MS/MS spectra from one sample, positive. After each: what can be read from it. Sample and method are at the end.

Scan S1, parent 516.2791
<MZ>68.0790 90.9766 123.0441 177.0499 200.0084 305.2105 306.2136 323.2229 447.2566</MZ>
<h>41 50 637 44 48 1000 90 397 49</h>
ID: C25H42NO10+; most likely C25H38O10 as [M+NH4]+. No structure assigned. (p = 0.96). It comes off at 295 s.
Fragment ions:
m/z 305.2105 C19H29O3+
m/z 123.0441 C7H7O2+

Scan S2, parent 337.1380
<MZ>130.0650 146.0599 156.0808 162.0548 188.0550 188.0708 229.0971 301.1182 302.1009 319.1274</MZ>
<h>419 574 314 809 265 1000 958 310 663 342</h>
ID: C16H21N2O6+; most likely C16H20N2O6 as [M+H]+. No structure assigned. (p = 0.94). It comes off at 58 s.
Fragment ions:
m/z 301.1182 C16H17N2O4+ (2 H2O lost)
m/z 229.0971 C13H13N2O2+ (C3H8O4 lost)
m/z 188.0708 C11H10NO2+ (C5H11NO4 lost)
m/z 188.0550 C7H10NO5+ (C9H11NO lost)
m/z 162.0548 C9H8NO2+ (C7H13NO4 lost)
m/z 156.0808 C11H10N+ (C5H11NO6 lost)
m/z 146.0599 C9H8NO+ (C7H13NO5 lost)
m/z 130.0650 C9H8N+

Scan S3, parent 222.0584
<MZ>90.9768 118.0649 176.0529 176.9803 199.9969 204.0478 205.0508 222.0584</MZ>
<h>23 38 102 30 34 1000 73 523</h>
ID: Composition C11H12NO2S+; not identified further. (p = 0.97). It comes off at 204 s.
Fragment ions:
m/z 222.0584 precursor
m/z 204.0478 C11H10NOS+ (H2O lost)
m/z 176.0529 C10H10NS+ (CH2O2 lost)
Structure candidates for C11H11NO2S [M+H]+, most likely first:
4-(1,3-benzothiazol-2-yl)butanoic acid, O=C(O)CCCc1nc2ccccc2s1, p=0.25
other, p=0.75

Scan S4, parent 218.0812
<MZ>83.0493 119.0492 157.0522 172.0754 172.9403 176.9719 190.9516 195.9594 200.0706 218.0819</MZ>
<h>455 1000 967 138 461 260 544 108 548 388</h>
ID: Composition C12H12NO3+; not identified further. (p = 0.95). It comes off at 231 s.
Fragment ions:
m/z 218.0819 precursor
m/z 200.0706 C12H10NO2+ (H2O lost)
m/z 172.0754 C11H10NO+ (CH2O2 lost)
m/z 157.0522 C10H7NO+•
m/z 119.0492 C8H7O+ (C4H5NO2 lost)
m/z 83.0493 C5H7O+ (C7H5NO2 lost)

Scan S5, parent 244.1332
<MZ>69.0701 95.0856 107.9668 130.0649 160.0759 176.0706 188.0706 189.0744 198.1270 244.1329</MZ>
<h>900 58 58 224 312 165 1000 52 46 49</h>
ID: Composition C15H18NO2+; not identified further. (p = 1.00). It comes off at 308 s.
Fragment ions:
m/z 244.1329 precursor
m/z 198.1270 C14H16N+ (CH2O2 lost)
m/z 188.0706 C11H10NO2+ (C4H8 lost)
m/z 176.0706 C10H10NO2+ (C5H8 lost)
m/z 160.0759 C10H10NO+ (C5H8O lost)
m/z 130.0649 C9H8N+ (C6H10O2 lost)
m/z 95.0856 C7H11+ (C8H7NO2 lost)
m/z 69.0701 C5H9+ (C10H9NO2 lost)

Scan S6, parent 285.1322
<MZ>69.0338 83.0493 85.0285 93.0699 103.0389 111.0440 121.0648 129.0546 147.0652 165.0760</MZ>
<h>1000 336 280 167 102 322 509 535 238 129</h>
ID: C14H21O6+; most likely C14H20O6 as [M+H]+. No structure assigned. (p = 0.99). It comes off at 305 s.
Fragment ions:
m/z 165.0760 C6H13O5+ (C8H8O lost)
m/z 147.0652 C6H11O4+ (C8H10O2 lost)
m/z 129.0546 C6H9O3+ (C8H12O3 lost)
m/z 121.0648 C8H9O+ (C6H12O5 lost)
m/z 111.0440 C6H7O2+ (C8H14O4 lost)
m/z 103.0389 C4H7O3+ (C10H14O3 lost)
m/z 93.0699 C7H9+ (C7H12O6 lost)
m/z 85.0285 C4H5O2+
m/z 83.0493 C5H7O+
m/z 69.0338 C4H5O+
Structure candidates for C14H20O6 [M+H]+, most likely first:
Cc1ccc(C2OCC(O)C(C(O)C(O)CO)O2)cc1, p=0.11
Cc1ccc(C2OC(CO)C(O)C(C(O)CO)O2)cc1, p=0.09
OCC(O)C1OCc2ccccc2COC1C(O)CO, p=0.06
other, p=0.74

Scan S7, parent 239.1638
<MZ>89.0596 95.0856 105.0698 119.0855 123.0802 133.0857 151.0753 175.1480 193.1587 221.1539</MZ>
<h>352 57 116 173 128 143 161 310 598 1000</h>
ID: C14H23O3+; most likely C14H22O3 as [M+H]+. No structure assigned. (p = 0.99). It comes off at 288 s.
Fragment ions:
m/z 221.1539 C14H21O2+ (H2O lost)
m/z 193.1587 C13H21O+ (CH2O2 lost)
m/z 175.1480 C13H19+ (CH2O2 + H2O lost)
m/z 151.0753 C9H11O2+ (C5H12O lost)
m/z 123.0802 C8H11O+ (C6H12O2 lost)
m/z 119.0855 C9H11+ (C5H12O3 lost)
m/z 105.0698 C8H9+ (C6H14O3 lost)
m/z 95.0856 C7H11+ (C7H12O3 lost)
Structure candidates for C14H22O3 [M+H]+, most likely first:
3,4-Dimethyl-5-pentyl-2-furanpropanoic acid, CCCCCc1oc(CCC(=O)O)c(C)c1C, p=0.24
other, p=0.76

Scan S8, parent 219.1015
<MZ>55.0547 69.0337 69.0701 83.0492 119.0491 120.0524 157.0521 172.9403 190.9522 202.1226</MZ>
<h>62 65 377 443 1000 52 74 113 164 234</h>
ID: Composition C13H15O3+; not identified further. (p = 0.99). It comes off at 230 s.
Fragment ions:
m/z 119.0491 C8H7O+ (C5H8O2 lost)
m/z 83.0492 C5H7O+ (C8H8O2 lost)
m/z 69.0701 C5H9+ (C8H6O3 lost)
m/z 69.0337 C4H5O+ (C9H10O2 lost)
m/z 55.0547 C4H7+ (C9H8O3 lost)
Structure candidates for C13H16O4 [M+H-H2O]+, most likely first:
[(2R,3R)-3-hydroxyoxolan-2-yl]methyl 4-methylbenzoate, Cc1ccc(C(=O)OCC2OCCC2O)cc1, p=0.10
other, p=0.90
